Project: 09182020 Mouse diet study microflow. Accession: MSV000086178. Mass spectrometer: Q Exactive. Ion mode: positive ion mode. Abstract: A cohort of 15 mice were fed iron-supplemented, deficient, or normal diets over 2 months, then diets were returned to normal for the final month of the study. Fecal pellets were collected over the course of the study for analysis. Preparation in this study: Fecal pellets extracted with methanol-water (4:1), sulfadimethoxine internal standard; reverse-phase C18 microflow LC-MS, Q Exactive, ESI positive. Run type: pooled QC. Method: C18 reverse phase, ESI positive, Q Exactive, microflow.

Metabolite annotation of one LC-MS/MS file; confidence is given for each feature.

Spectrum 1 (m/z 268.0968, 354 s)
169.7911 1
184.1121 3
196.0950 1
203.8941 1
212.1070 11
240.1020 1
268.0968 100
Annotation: The ion is C16H14NO3+. Class: Coumarins and derivatives. (p = 0.99).
Candidates for C16H15NO4 [M+H-H2O]+, with the chance of each: Coumarin 343, O=C(O)c1cc2cc3c4c(c2oc1=O)CCCN4CCC3: 30%; not listed: 70%
Peak assignments: m/z 184.1121 C13H14N+ loss of C3O3; m/z 212.1070 C14H14NO+ loss of C2O2; m/z 240.1020 C15H14NO2+ loss of CO; m/z 268.0968 C16H14NO3+ (precursor)

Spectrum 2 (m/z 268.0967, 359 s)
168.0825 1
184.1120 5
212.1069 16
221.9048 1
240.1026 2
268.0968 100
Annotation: The ion is C16H14NO3+. Class: Coumarins and derivatives. (p = 1.00).
Candidates, with the chance of each: Coumarin 343, O=C(O)c1cc2cc3c4c(c2oc1=O)CCCN4CCC3 as [M+H-H2O]+: 30%; Cc1cc(=O)oc2c1c(=O)n1c3c(cccc23)CCC1 as [M+H]+: 4%; not listed: 66%
Peak assignments: m/z 184.1120 C13H14N+ loss of C3O3; m/z 212.1069 C14H14NO+ loss of C2O2; m/z 240.1026 C15H14NO2+ loss of CO; m/z 268.0968 C16H14NO3+ (precursor)

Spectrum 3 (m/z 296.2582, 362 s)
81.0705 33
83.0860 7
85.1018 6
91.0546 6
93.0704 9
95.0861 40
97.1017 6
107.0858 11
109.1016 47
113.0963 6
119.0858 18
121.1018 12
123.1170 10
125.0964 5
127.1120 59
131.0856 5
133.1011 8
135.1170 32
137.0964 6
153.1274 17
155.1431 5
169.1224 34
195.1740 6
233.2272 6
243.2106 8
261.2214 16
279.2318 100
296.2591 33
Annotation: The ion is C18H34NO2+. (p = 0.98).
Peak assignments: m/z 81.0705 C6H9+; m/z 83.0860 C6H11+; m/z 85.1018 C6H13+; m/z 91.0546 C7H7+; m/z 93.0704 C7H9+; m/z 95.0861 C7H11+; m/z 97.1017 C7H13+; m/z 107.0858 C8H11+; m/z 109.1016 C8H13+; m/z 113.0963 C7H13O+; m/z 119.0858 C9H11+; m/z 121.1018 C9H13+; m/z 123.1170 C9H15+; m/z 125.0964 C8H13O+; m/z 127.1120 C8H15O+; m/z 131.0856 C10H11+; m/z 133.1011 C10H13+; m/z 135.1170 C10H15+; m/z 137.0964 C9H13O+; m/z 153.1274 C10H17O+; m/z 155.1431 C10H19O+; m/z 169.1224 C10H17O2+; m/z 195.1740 C13H23O+; m/z 233.2272 C17H29+ loss of CH5NO2; m/z 243.2106 C18H27+ loss of 2 H2O + NH3; m/z 261.2214 C18H29O+ loss of H2O + NH3; m/z 279.2318 C18H31O2+ loss of NH3; m/z 296.2591 C18H34NO2+ (precursor)

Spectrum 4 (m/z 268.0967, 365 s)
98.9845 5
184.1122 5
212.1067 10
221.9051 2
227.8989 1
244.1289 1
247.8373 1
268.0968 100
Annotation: The ion is C16H14NO3+. Class: Coumarins and derivatives. (p = 0.90).
Candidates, with the chance of each: Coumarin 343, O=C(O)c1cc2cc3c4c(c2oc1=O)CCCN4CCC3 as [M+H-H2O]+: 30%; CCN1C(=Cc2c(O)c(=O)c2=O)C=Cc2ccccc21 as [M+H]+: 4%; not listed: 66%
Peak assignments: m/z 184.1122 C13H14N+ loss of C3O3; m/z 212.1067 C14H14NO+ loss of C2O2; m/z 268.0968 C16H14NO3+ (precursor)

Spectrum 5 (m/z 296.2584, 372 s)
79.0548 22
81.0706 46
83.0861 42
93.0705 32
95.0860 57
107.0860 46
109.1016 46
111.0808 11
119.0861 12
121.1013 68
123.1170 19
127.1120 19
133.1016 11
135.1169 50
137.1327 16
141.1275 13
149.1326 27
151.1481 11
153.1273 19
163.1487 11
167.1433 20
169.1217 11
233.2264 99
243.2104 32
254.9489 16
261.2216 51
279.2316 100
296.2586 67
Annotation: The ion is C18H34NO2+. (p = 0.99).
Peak assignments: m/z 79.0548 C6H7+; m/z 81.0706 C6H9+; m/z 83.0861 C6H11+; m/z 93.0705 C7H9+; m/z 95.0860 C7H11+; m/z 107.0860 C8H11+; m/z 109.1016 C8H13+; m/z 111.0808 C7H11O+; m/z 119.0861 C9H11+; m/z 121.1013 C9H13+; m/z 123.1170 C9H15+; m/z 127.1120 C8H15O+; m/z 133.1016 C10H13+; m/z 135.1169 C10H15+; m/z 137.1327 C10H17+; m/z 141.1275 C9H17O+; m/z 149.1326 C11H17+; m/z 151.1481 C11H19+; m/z 153.1273 C10H17O+; m/z 163.1487 C12H19+; m/z 167.1433 C11H19O+; m/z 169.1217 C10H17O2+; m/z 233.2264 C17H29+ loss of CH5NO2; m/z 243.2104 C18H27+ loss of 2 H2O + NH3; m/z 261.2216 C18H29O+ loss of H2O + NH3; m/z 279.2316 C18H31O2+ loss of NH3; m/z 296.2586 C18H34NO2+ (precursor)

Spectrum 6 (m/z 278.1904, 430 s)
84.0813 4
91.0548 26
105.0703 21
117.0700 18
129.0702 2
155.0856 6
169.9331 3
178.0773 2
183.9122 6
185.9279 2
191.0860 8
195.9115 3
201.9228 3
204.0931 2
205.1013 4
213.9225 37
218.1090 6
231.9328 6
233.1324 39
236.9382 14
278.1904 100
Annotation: The ion is C20H24N+. Class: Dibenzocycloheptenes. (p = 1.00).
Peak assignments: m/z 84.0813 C5H10N+; m/z 91.0548 C7H7+; m/z 105.0703 C8H9+; m/z 117.0700 C9H9+; m/z 129.0702 C10H9+; m/z 155.0856 C12H11+; m/z 191.0860 C15H11+ loss of C5H13N; m/z 205.1013 C16H13+ loss of C4H11N; m/z 218.1090 C17H14+•; m/z 233.1324 C18H17+ loss of C2H7N; m/z 278.1904 C20H24N+ (precursor)
